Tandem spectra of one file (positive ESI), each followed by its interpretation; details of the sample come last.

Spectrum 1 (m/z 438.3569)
mz:105.0707 int:5 <C8H9+>
mz:349.2888 int:6 <C26H37+ loss of H11NO4>
mz:367.2975 int:100 <C26H39O+ loss of H9NO3>
mz:368.3026 int:29
mz:369.3079 int:4
mz:385.3086 int:45 <C26H41O2+ loss of 2 H2O + NH3>
mz:386.3109 int:11
-> Composition C26H48NO4+; not identified further. RT = 20.8 min

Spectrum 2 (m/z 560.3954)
mz:105.0673 int:7
mz:107.0855 int:7 <C8H11+>
mz:284.1652 int:14 <C18H22NO2+>
mz:302.1724 int:48 <C18H24NO3+>
mz:303.1823 int:10
mz:384.2487 int:16
mz:402.2594 int:42 <C24H36NO4+>
mz:403.2531 int:10
mz:481.1726 int:6
mz:506.3611 int:20 <C33H48NO3+ loss of 3 H2O>
mz:507.3658 int:8
mz:524.3698 int:100 <C33H50NO4+ loss of 2 H2O>
mz:525.3730 int:32
mz:541.1772 int:12
mz:542.1708 int:8
mz:542.3823 int:95 <C33H52NO5+ loss of H2O>
mz:543.3920 int:35
mz:560.4030 int:9
-> Tentative composition C33H54NO6+. RT = 20.5 min

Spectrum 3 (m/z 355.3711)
mz:91.0510 int:4
mz:105.0721 int:5
mz:107.0835 int:4 <C8H11+>
mz:121.0974 int:5
mz:285.2158 int:5
mz:303.2355 int:9
mz:321.2403 int:9
mz:322.2465 int:7
mz:324.3263 int:100 <C21H42NO+ loss of CH5N>
mz:325.3290 int:17
mz:338.2062 int:6
mz:338.3429 int:12 <C22H44NO+ loss of NH3>
mz:339.3396 int:7
mz:355.3658 int:82 <precursor>
-> Ion C22H47N2O+, likely [M+H]+ of C22H46N2O; structure open. RT = 21.7 min

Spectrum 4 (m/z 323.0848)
mz:257.0710 int:1
mz:261.0530 int:3
mz:262.0570 int:4
mz:263.0699 int:1
mz:271.0866 int:7
mz:272.0927 int:4
mz:273.0972 int:2
mz:275.0657 int:1 <C17H11N2S+ loss of CH4O2>
mz:277.0825 int:1
mz:280.0657 int:1
mz:289.0415 int:1 <C17H9N2OS+ loss of CH6O>
mz:290.0497 int:1
mz:303.0626 int:2
mz:305.0722 int:11 <C18H13N2OS+ loss of H2O>
mz:306.0799 int:2
mz:307.0535 int:2 <C17H11N2O2S+ loss of CH4>
mz:308.0663 int:1
mz:323.0846 int:100 <precursor>
-> Ion C18H15N2O2S+, likely [M+H]+ of C18H14N2O2S; structure open. RT = 22.2 min

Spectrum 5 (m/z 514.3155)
mz:105.0645 int:2
mz:107.0831 int:3
mz:164.0794 int:1
mz:277.2049 int:2
mz:347.2607 int:2
mz:374.1125 int:2
mz:416.3057 int:3
mz:417.2892 int:2
mz:453.2986 int:1 <C27H42NaO4+ loss of CH3NO2>
mz:454.2925 int:13
mz:455.2925 int:2
mz:468.2395 int:1
mz:477.1920 int:2
mz:479.3228 int:1
mz:494.3141 int:1
mz:511.4169 int:1
mz:512.2578 int:3
mz:514.3105 int:100 <precursor>
-> Ion C28H45NNaO6+, likely [M+Na]+ of C28H45NO6; structure open. Another ion of the same compound would help confirm this. RT = 20.8 min

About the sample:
Organism or sample type: Streptomyces
Mass spectrometer: micrOTOF-Q II
Medium: A1 liquid medium
Material: bacterial culture extract
Insecticidal activity class: C
Extract: ethyl acetate
Method: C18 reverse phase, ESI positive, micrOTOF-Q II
Setting: deep sea
Dataset: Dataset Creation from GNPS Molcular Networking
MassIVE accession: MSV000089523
